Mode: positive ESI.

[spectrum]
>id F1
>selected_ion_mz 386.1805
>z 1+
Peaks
203.107   13% C13H15O2+
217.122   16% C14H17O2+
241.122   22% C16H17O2+
243.138   15% C16H19O2+
245.117   20% C15H17O3+
259.133   31% C16H19O3+
263.128   13% C15H19O4+
269.118   17% C17H17O3+
273.112   13% C16H17O4+
277.144   17% C16H21O4+
287.128   45% C17H19O4+ (loss of CH9NO4)
291.123   17% C16H19O5+ (loss of C2H9NO3)
305.102   21% C16H17O6+ (loss of C2H11NO2)
305.138   64% C17H21O5+ (loss of CH7NO3)
315.123   31% C18H19O5+ (loss of H9NO3)
323.112   17% C16H19O7+ (loss of C2H9NO)
323.149   32% C17H23O6+ (loss of CH5NO2)
333.133   71% C18H21O6+ (loss of 2 H2O + NH3)
333.170   19%
351.106   23%
351.144   100% C18H23O7+ (loss of H2O + NH3)
369.155   37% C18H25O8+ (loss of NH3)
ID: Likely formula C18H24O8 ([M+NH4]+, ion C18H28NO8+). Retention time: 277 s.

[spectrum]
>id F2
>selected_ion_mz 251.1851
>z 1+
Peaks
81.070   12% C6H9+
97.065   5% C6H9O+
99.081   32% C6H11O+
105.070   6% C8H9+
115.076   5% C6H11O2+
117.091   100% C6H13O2+
119.086   6% C9H11+
131.086   5% C10H11+
135.081   6% C9H11O+
145.101   10%
159.081   6%
159.117   8%
173.096   7%
175.133   11% C9H19O3+ (loss of C3H8O2)
187.111   9%
191.106   7%
193.084   7%
205.085   8%
205.122   12%
233.078   6%
233.118   10%
251.186   26% precursor
ID: Likely formula C12H26O5 ([M+H]+, ion C12H27O5+). Class: Organooxygen compounds. Retention time: 277 s.

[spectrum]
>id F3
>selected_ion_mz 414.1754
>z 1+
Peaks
241.123   20% C16H17O2+
243.138   17% C16H19O2+
259.134   18% C16H19O3+
269.118   25% C17H17O3+
273.113   23% C16H17O4+
287.128   35% C17H19O4+
297.113   21% C18H17O4+
305.139   27% C17H21O5+
315.123   47% C18H19O5+ (loss of CH9NO4)
315.159   32%
319.118   22% C17H19O6+ (loss of C2H9NO3)
333.134   76% C18H21O6+ (loss of CH7NO3)
333.170   20%
337.128   19% C17H21O7+ (loss of C2H7NO2)
343.117   32% C19H19O6+ (loss of H9NO3)
343.155   28%
351.144   48% C18H23O7+ (loss of CH5NO2)
361.128   64% C19H21O7+ (loss of 2 H2O + NH3)
361.166   42%
379.139   100% C19H23O8+ (loss of H2O + NH3)
379.177   31%
397.146   45%
ID: Likely formula C19H24O9 ([M+NH4]+, ion C19H28NO9+). Retention time: 278 s.

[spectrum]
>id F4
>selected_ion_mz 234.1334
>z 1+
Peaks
83.050   5% C5H7O+
89.060   3%
101.060   4%
111.044   21% C6H7O2+
129.055   8% C6H9O3+
139.075   4%
155.070   36% C8H11O3+ (loss of C2H9NO2)
167.071   2%
173.081   48% C8H13O4+ (loss of C2H7NO)
199.096   9% C10H15O4+ (loss of H2O + NH3)
217.107   100% C10H17O5+ (loss of NH3)
ID: The ion is C10H20NO5+. Retention time: 278 s.

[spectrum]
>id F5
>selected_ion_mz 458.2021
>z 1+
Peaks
267.138   24% C18H19O2+
271.132   23%
285.112   23%
299.128   35% C18H19O4+
313.143   41% C19H21O4+
317.138   34% C18H21O5+
331.117   27%
331.154   39% C19H23O5+
341.139   40% C20H21O5+
345.133   24% C19H21O6+
359.111   30%
359.149   66% C20H23O6+ (loss of CH9NO4)
363.143   28%
377.115   35%
377.161   73% C20H25O7+ (loss of CH7NO3)
387.143   51%
395.127   30%
405.114   28%
405.155   100% C21H25O8+ (loss of 2 H2O + NH3)
423.122   31%
423.170   92%
440.176   24%
ID: The ion is C21H32NO10+. Retention time: 278 s.

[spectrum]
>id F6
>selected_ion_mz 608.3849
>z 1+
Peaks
81.034   3%
87.045   14% C4H7O2+
89.060   100% C4H9O2+
95.049   2%
95.087   3%
109.065   3%
126.862   3%
131.070   4%
133.086   70% C6H13O3+
153.055   3%
175.076   3%
177.113   12% C8H17O4+
203.106   3%
221.137   3%
555.192   5%
590.222   3%
591.362   5%
ID: Level 3: C26H54O14 | [M+NH4]+ | HO-PEG13-OH or isomer | OCCOCCOCCOCCOCCOCCOCCOCCOCCOCCOCCOCCOCCO. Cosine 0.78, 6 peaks. Retention time: 279 s.

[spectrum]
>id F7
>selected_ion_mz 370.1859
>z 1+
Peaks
157.101   14% C12H13+
215.107   18%
217.122   14% C14H17O2+
229.122   19%
243.102   19% C15H15O3+
243.138   28% C16H19O2+
245.117   15% C15H17O3+
261.112   23% C15H17O4+
261.147   15%
271.097   15% C16H15O4+ (loss of C2H13NO3)
271.133   35% C17H19O3+ (loss of CH9NO4)
289.107   36% C16H17O5+ (loss of C2H11NO2)
289.143   51% C17H21O4+ (loss of CH7NO3)
299.128   23% C18H19O4+ (loss of H9NO3)
307.118   33% C16H19O6+ (loss of C2H9NO)
307.154   24% C17H23O5+ (loss of CH5NO2)
317.102   29%
317.138   65% C18H21O5+ (loss of 2 H2O + NH3)
335.112   65%
335.149   100% C18H23O6+ (loss of H2O + NH3)
353.122   42%
353.160   57% C18H25O7+ (loss of NH3)
ID: Likely formula C18H24O7 ([M+NH4]+, ion C18H28NO7+). Retention time: 279 s.

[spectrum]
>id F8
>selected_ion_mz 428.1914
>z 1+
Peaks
103.039   22% C4H7O3+
241.123   23%
255.138   21% C17H19O2+
283.133   30% C18H19O3+
287.128   27% C17H19O4+
301.107   20% C17H17O5+
301.143   38% C18H21O4+
311.128   31% C19H19O4+
315.123   21% C18H19O5+
329.139   73% C19H21O5+ (loss of CH9NO4)
333.134   22% C18H21O6+ (loss of C2H9NO3)
347.112   29%
347.149   75% C19H23O6+ (loss of CH7NO3)
351.144   23% C18H23O7+ (loss of C2H7NO2)
357.133   42% C20H21O6+ (loss of H9NO3)
357.171   20%
365.122   23%
365.160   40% C19H25O7+ (loss of CH5NO2)
375.144   88% C20H23O7+ (loss of 2 H2O + NH3)
393.116   33%
393.155   100% C20H25O8+ (loss of H2O + NH3)
411.170   46%
ID: Likely formula C20H26O9 ([M+NH4]+, ion C20H30NO9+). Retention time: 280 s.

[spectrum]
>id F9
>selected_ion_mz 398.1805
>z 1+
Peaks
229.122   20% C15H17O2+
243.138   18% C16H19O2+
253.123   16% C17H17O2+
257.117   18% C16H17O3+
271.133   29% C17H19O3+
275.128   16% C16H19O4+
289.144   23% C17H21O4+
299.128   44% C18H19O4+ (loss of CH9NO4)
299.164   17%
303.123   17% C17H19O5+ (loss of C2H9NO3)
317.102   16%
317.139   62% C18H21O5+ (loss of CH7NO3)
317.175   16%
327.122   22% C19H19O5+ (loss of H9NO3)
335.149   43% C18H23O6+ (loss of CH5NO2)
345.133   58% C19H21O6+ (loss of 2 H2O + NH3)
345.170   23%
363.105   22%
363.144   100% C19H23O7+ (loss of H2O + NH3)
363.181   21%
381.155   70% C19H25O8+ (loss of NH3)
398.180   23% precursor
ID: The ion is C19H28NO8+. Retention time: 281 s.

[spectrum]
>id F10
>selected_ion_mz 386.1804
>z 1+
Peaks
89.060   56% C4H9O2+
117.091   19% C6H13O2+
133.086   29% C6H13O3+
195.122   26% C8H19O5+
217.122   17% C14H17O2+
231.138   19% C15H19O2+
241.122   27% C16H17O2+
245.117   22% C15H17O3+
259.133   34% C16H19O3+
269.117   18% C17H17O3+
277.143   18%
287.128   50% C17H19O4+ (loss of CH9NO4)
291.123   18% C16H19O5+ (loss of C2H9NO3)
305.102   20% C16H17O6+ (loss of C2H11NO2)
305.138   67% C17H21O5+ (loss of CH7NO3)
315.122   30% C18H19O5+ (loss of H9NO3)
323.149   37% C17H23O6+ (loss of CH5NO2)
333.133   69%
333.170   24%
351.106   26%
351.143   100% C18H23O7+ (loss of H2O + NH3)
369.154   40% C18H25O8+ (loss of NH3)
ID: Likely formula C18H24O8 ([M+NH4]+, ion C18H28NO8+). Retention time: 282 s.

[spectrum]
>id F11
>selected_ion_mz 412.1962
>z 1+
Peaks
229.122   22% C15H17O2+
267.138   24% C18H19O2+
271.133   21% C17H19O3+
285.113   26% C17H17O4+
285.149   34% C18H21O3+
295.133   21% C19H19O3+
303.123   31% C17H19O5+
303.160   22% C18H23O4+
313.107   22% C18H17O5+ (loss of C2H13NO3)
313.144   55% C19H21O4+ (loss of CH9NO4)
317.139   27% C18H21O5+ (loss of C2H9NO3)
331.117   43% C18H19O6+ (loss of C2H11NO2)
331.154   79% C19H23O5+ (loss of CH7NO3)
341.139   31% C20H21O5+ (loss of H9NO3)
349.128   51% C18H21O7+ (loss of C2H9NO)
349.165   38% C19H25O6+ (loss of CH5NO2)
359.112   48%
359.150   86% C20H23O6+ (loss of 2 H2O + NH3)
377.122   74%
377.161   100% C20H25O7+ (loss of H2O + NH3)
395.132   52%
395.171   68% C20H27O8+ (loss of NH3)
ID: Likely formula C20H26O8 ([M+NH4]+, ion C20H30NO8+). Retention time: 283 s.

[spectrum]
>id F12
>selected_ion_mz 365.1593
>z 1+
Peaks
109.065   17% C7H9O+
119.086   18% C9H11+
157.101   19% C12H13+
171.117   19% C13H15+
173.096   23% C12H13O+
185.132   18% C14H17+
213.128   22% C15H17O+
227.107   18% C15H15O2+
241.122   25% C16H17O2+
255.138   27% C17H19O2+
259.131   23%
273.149   27% C17H21O3+ (loss of C2H4O4)
281.149   25%
283.133   34% C18H19O3+ (loss of CH6O4)
301.143   59% C18H21O4+ (loss of CH2O2 + H2O)
304.191   55%
319.157   24%
321.181   18%
329.139   47% C19H21O5+ (loss of 2 H2O)
347.151   56%
348.181   53%
365.160   100% precursor
ID: Likely formula C19H24O7 ([M+H]+, ion C19H25O7+). Retention time: 285 s.

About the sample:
Source given for the study: environmental samples
Acquired on: Q Exactive
Sample: material: seawater dissolved organic matter; setting: reef; extract: solid phase extraction (PPL), methanol elution; depth (m): 10; method: C18 reverse phase, Q Exactive
Data set: DOM samples from Aruba 2019
Accession: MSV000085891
